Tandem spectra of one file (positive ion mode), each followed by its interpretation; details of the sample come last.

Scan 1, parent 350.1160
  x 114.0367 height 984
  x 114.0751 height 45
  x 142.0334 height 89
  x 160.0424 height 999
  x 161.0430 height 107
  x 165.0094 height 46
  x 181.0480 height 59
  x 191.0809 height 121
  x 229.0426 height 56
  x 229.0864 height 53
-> Ion C16H20N3O4S+, likely [M+H]+ of C16H19N3O4S; structure open. Observed at 3.6 min.
Chance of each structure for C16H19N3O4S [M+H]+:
  Ampicillin, CC1(C)SC2C(NC(=O)C(N)c3ccccc3)C(=O)N2C1C(=O)O: 0.30
  CC1(C)SC(C2NC(=O)C(c3ccccc3)NC2=O)NC1C(=O)O: 0.13
  other: 0.57

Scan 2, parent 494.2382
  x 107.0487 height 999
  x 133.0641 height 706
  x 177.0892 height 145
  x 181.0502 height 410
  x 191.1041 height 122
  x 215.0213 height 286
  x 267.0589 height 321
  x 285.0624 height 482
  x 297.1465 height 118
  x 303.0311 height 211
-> Ion formula C25H36NO9+; adduct and structure open. Observed at 4.0 min.

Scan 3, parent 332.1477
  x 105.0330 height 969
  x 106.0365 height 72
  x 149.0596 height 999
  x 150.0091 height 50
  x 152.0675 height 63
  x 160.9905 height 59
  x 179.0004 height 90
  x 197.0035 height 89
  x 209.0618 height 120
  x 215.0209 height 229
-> Ion formula C18H22NO5+; adduct and structure open. Class: Benzene and substituted derivatives. Observed at 4.9 min.

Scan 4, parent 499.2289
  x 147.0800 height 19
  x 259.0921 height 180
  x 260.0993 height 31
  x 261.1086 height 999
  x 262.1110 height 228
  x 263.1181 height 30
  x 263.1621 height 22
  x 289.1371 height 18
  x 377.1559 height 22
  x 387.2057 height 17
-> Ion formula C26H36NaO8+; adduct and structure open. Observed at 5.0 min.

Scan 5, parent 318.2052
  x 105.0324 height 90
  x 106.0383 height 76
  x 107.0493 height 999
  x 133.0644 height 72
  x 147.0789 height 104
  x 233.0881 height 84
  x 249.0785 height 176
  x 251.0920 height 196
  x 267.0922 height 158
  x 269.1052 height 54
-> Ion formula C19H28NO3+; adduct and structure open. Observed at 5.3 min.

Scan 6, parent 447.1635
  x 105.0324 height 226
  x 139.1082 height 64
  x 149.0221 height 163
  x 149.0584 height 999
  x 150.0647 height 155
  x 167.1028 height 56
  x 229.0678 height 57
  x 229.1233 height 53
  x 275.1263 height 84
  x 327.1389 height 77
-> Ion formula C23H27O9+; adduct and structure open. This ion alone may not settle the call. Observed at 5.4 min.

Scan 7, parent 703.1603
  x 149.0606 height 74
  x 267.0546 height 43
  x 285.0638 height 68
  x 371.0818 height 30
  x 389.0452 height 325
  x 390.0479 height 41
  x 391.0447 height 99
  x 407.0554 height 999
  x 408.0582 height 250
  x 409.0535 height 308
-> Precursor ion composition C28H32FN2O18+; no structure assigned. Observed at 6.4 min.

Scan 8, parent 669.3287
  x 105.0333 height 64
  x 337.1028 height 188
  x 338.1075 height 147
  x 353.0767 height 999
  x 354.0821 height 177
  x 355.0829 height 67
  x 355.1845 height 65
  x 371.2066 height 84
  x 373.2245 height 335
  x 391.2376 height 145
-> Level 4: C36H41FN8O4 | [M+H]+. Observed at 6.4 min.

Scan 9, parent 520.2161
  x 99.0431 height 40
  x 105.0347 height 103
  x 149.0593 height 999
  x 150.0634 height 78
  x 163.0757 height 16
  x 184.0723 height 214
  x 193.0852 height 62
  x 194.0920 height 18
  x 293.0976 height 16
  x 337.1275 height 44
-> Ion C26H34NO10+, likely [M+NH4]+ of C26H30O10; structure open. Class: Benzene and substituted derivatives. Observed at 6.5 min.
Chance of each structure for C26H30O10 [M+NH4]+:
  O=C(CCC(=O)OCCOCCOC(=O)c1ccccc1)OCCOCCOC(=O)c1ccccc1 (in silico): 0.23
  other: 0.77

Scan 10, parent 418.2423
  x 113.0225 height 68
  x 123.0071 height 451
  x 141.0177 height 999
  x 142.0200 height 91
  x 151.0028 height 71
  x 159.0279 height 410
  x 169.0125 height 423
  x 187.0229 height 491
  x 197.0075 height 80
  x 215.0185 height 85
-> Ion C20H36NO8+, likely [M+NH4]+ of C20H32O8; structure open. Class: Carboxylic acids and derivatives. Observed at 7.3 min.

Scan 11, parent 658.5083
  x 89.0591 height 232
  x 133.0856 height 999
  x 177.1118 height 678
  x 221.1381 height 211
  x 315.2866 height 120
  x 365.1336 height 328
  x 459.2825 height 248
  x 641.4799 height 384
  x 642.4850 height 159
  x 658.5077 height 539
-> Ion C33H72NO11+, likely [M+NH4]+ of C33H68O11; structure open. Class: Organooxygen compounds. Observed at 7.4 min.
Chance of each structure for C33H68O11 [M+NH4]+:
  C13-Alcohol-10-ethoxylate, CCCCCCCCCCCCCOCCOCCOCCOCCOCCOCCOCCOCCOCCOCCO: 0.18
  CC(C)CCCCCCCCCCOCCOCCOCCOCCOCCOCCOCCOCCOCCOCCO: 0.07
  other: 0.75

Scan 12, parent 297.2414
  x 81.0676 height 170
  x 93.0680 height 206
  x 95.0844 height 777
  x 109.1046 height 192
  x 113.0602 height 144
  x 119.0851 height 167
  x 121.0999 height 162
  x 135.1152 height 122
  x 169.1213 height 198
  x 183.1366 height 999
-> Ion formula C18H33O3+; adduct and structure open. Observed at 7.4 min.

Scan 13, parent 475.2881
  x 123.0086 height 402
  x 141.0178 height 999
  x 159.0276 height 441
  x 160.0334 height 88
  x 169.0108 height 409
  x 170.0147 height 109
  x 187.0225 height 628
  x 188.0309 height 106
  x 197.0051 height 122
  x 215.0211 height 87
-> Ion C24H43O9+, likely [M+H]+ of C24H42O9; structure open. Class: Carboxylic acids and derivatives. Observed at 8.0 min.
Chance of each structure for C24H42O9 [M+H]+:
  CCCCOC(=O)CC(C(=O)OCCCC)C(C(=O)OCCCC)C(O)C(=O)OCCCC (in silico): 0.12
  other: 0.88

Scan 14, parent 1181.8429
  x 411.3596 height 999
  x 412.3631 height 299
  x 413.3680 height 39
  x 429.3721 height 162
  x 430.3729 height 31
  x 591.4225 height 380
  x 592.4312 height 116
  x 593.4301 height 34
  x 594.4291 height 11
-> Ion formula C70H117O14+; adduct and structure open. Class: Steroids and steroid derivatives. Observed at 8.3 min.
Chance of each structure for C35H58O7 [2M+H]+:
  CCC(CCC(C)C1CCC2C3C(=O)C=C4CC(OC5OC(CO)C(O)C(O)C5O)CCC4(C)C3CCC12C)C(C)C: 0.30
  other: 0.70

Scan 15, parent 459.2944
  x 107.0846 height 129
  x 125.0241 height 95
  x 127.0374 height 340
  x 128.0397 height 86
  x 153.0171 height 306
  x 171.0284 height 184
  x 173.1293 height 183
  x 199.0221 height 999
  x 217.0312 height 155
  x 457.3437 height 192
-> Ion formula C24H43O8+; adduct and structure open. Class: Carboxylic acids and derivatives. Observed at 8.6 min.
Chance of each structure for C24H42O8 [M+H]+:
  tetrabutyl butane-1,2,2,4-tetracarboxylate, CCCCOC(=O)CCC(CC(=O)OCCCC)(C(=O)OCCCC)C(=O)OCCCC: 0.12
  tetratert-butyl butane-1,2,3,4-tetracarboxylate, CC(C)(C)OC(=O)CC(C(=O)OC(C)(C)C)C(CC(=O)OC(C)(C)C)C(=O)OC(C)(C)C: 0.09
  tetratert-butyl butane-1,1,4,4-tetracarboxylate, CC(C)(C)OC(=O)C(CCC(C(=O)OC(C)(C)C)C(=O)OC(C)(C)C)C(=O)OC(C)(C)C: 0.07
  tetrakis(2-methylpropyl) butane-1,2,3,4-tetracarboxylate, CC(C)COC(=O)CC(C(=O)OCC(C)C)C(CC(=O)OCC(C)C)C(=O)OCC(C)C: 0.05
  tetrabutyl butane-1,2,3,4-tetracarboxylate, CCCCOC(=O)CC(C(=O)OCCCC)C(CC(=O)OCCCC)C(=O)OCCCC: 0.03
  other: 0.64

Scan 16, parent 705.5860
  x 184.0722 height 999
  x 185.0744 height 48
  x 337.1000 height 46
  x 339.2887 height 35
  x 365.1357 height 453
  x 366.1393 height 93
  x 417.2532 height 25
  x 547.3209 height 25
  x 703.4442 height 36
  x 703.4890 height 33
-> SM 34:0;O2, C39H81N2O6P, [M+H]+; sphingomyelin by its class-specific fragments. Observed at 8.7 min.

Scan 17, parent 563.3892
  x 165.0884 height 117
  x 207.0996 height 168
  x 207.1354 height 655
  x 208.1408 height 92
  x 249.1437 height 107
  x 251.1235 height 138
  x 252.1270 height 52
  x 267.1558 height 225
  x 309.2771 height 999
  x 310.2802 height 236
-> No annotation. Observed at 8.9 min.

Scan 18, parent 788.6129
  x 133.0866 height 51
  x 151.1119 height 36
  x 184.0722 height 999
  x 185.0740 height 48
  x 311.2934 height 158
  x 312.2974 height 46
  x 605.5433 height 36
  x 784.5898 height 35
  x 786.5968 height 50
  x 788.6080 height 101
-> Level 3: PC 36:1 | C44H86NO8P | [M+H]+. Observed at 9.4 min.

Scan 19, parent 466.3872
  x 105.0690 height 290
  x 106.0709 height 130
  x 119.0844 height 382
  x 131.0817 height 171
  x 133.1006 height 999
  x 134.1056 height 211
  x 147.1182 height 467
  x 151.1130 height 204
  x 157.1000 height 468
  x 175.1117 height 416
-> Ion formula C28H52NO4+; adduct and structure open. Observed at 10.2 min.

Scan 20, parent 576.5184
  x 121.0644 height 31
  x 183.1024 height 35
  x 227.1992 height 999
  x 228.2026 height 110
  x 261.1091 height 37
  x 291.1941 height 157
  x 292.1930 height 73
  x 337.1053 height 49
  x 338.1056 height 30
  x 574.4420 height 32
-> Ion C33H70NO6+, likely [M+NH4]+ of C33H66O6; structure open. Class: Fatty Acyls. Observed at 11.5 min.
Chance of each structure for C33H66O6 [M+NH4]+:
  2-[2-[2-(2-tridecoxyethoxy)ethoxy]ethoxy]ethyl dodecanoate, CCCCCCCCCCCCCOCCOCCOCCOCCOC(=O)CCCCCCCCCCC: 0.51
  other: 0.49

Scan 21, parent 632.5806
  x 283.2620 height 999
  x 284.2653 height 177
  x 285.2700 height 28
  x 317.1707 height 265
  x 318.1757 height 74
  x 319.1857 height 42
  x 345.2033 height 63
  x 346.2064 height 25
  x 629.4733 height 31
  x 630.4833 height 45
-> Ion C37H78NO6+, likely [M+NH4]+ of C37H74O6; structure open. Class: Fatty Acyls. Observed at 11.6 min.
Chance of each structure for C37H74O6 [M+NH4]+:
  CCCCCCCCCCCCCCCC(=O)OCCOCCOCCOCCOCCCCCCCCCCCCC: 0.50
  other: 0.50

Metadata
Organism: Homo sapiens
Mass spectrometer: maXis
Study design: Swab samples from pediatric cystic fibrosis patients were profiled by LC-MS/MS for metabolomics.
Method: maXis LC-MS/MS
Clinical group: pediatric cystic fibrosis
Data set: Pediatric CF samples
Repository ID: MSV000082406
